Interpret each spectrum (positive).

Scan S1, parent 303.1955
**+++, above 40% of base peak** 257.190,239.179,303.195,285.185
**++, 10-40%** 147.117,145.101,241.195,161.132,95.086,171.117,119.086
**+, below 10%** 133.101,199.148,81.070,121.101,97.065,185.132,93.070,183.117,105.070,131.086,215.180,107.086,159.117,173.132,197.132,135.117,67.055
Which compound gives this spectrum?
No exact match. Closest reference: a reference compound, C=C1CCC2C(C)(C(=O)O)CCCC2(C)C1CCC(=CCO)CO ([M+H-H2O]+ 319.2268), shifted by -16.0313 (-CH4). That gives C19H27O3+. The link is tentative. Observed at 5.3 min.

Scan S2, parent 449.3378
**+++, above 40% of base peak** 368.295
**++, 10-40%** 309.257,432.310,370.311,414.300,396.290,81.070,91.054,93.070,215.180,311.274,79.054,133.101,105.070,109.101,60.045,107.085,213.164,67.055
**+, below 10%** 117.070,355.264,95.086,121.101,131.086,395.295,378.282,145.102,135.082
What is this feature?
Fragments: 432.310 C26H42NO4+, 370.311 C25H40NO+, 368.295 C25H38NO+, 309.257 C23H33+. The ion is C26H45N2O4+. Estimated probability 0.94. Observed at 5.3 min.

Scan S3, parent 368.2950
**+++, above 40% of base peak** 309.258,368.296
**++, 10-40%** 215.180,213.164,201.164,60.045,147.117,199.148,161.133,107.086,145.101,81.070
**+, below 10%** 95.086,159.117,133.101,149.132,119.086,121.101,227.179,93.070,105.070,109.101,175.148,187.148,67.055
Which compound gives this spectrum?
Ion formula probably C25H38NO+. Estimated probability 0.69. Possibly an in-source product of S2. Observed at 5.3 min.

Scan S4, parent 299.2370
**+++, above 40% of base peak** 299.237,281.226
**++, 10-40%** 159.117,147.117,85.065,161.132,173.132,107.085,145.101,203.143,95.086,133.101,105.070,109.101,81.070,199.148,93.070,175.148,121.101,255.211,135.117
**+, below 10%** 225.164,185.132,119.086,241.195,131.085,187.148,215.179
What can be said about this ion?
Level 2: pregnenolone | C21H32O2 | [M+H-H2O]+ | CC(=O)C1CCC2C3CC=C4CC(O)CCC4(C)C3CCC12C A positional isomer or stereoisomer could give the same spectrum. Belongs to Steroids and steroid derivatives. Observed at 4.9 min.

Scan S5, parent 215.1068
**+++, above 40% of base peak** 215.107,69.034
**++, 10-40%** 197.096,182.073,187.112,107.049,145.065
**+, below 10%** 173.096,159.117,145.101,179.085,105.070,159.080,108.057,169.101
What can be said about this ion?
Fragments: 197.096 C14H13O+, 187.112 C13H15O+, 107.049 C7H7O+, 69.034 C4H5O+. The ion is C14H15O2+. Estimated probability 1.00. Observed at 4.9 min.

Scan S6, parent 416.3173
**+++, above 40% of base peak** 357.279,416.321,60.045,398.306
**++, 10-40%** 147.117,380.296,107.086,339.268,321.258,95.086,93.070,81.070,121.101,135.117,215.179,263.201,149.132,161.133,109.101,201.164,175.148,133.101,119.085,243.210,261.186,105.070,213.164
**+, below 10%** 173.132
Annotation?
Not annotated. Observed at 5.3 min.

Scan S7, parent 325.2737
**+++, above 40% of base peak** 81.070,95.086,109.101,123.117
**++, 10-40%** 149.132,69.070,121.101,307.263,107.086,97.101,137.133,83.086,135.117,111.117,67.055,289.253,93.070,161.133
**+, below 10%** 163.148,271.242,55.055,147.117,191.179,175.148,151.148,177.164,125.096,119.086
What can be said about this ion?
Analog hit: FA 20:2 | [M+H]+ | delta +15.9949 | +O. Likely C20H36O3, observed as [M+H]+. Suggests an extra oxygen (hydroxylated or oxidized form). Treat the relationship as a lead only. Observed at 4.9 min.

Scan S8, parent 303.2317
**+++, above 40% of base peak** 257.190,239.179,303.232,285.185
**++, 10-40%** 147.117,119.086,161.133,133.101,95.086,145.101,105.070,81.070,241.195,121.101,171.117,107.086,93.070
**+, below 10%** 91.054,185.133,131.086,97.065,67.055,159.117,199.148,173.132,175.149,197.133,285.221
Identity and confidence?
Fragments: 257.190 C18H25O+, 239.179 C18H23+, 161.133 C12H17+, 119.086 C9H11+, 105.070 C8H9+, 95.086 C7H11+. The ion is C20H31O2+. Estimated probability 1.00. Observed at 5.3 min.

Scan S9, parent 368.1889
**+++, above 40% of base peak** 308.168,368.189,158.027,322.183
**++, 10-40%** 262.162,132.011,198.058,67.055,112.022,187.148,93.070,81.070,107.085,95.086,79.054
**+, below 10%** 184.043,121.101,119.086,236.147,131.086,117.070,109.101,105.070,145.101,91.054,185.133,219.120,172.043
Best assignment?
Fragment formulas: 322.183 C18H28NO2S+, 308.168 C17H26NO2S+, 262.162 C16H24NS+, 158.027 C6H8NO2S+. Likely formula C19H29NO4S ([M+H]+, ion C19H30NO4S+). Estimated probability 0.71. Observed at 4.9 min.

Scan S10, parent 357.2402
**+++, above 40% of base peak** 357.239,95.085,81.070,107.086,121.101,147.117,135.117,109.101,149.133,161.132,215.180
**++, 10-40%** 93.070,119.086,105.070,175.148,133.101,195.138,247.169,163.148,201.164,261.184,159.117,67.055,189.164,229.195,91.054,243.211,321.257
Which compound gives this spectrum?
The ion is C21H34NaO3+. This ion alone may not settle the call. Estimated probability 0.96. Observed at 4.9 min.

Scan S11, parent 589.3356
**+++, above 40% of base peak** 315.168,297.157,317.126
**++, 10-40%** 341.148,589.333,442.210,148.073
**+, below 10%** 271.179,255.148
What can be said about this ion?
Unassigned. Observed at 5.2 min.

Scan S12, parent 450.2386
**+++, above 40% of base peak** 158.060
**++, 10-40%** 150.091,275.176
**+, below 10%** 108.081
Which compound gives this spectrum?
Likely formula C26H31N3O4 ([M+H]+, ion C26H32N3O4+). Estimated probability 0.78. Observed at 5.0 min.

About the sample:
Source given for the study: environmental samples
Acquired on: Q Exactive
Study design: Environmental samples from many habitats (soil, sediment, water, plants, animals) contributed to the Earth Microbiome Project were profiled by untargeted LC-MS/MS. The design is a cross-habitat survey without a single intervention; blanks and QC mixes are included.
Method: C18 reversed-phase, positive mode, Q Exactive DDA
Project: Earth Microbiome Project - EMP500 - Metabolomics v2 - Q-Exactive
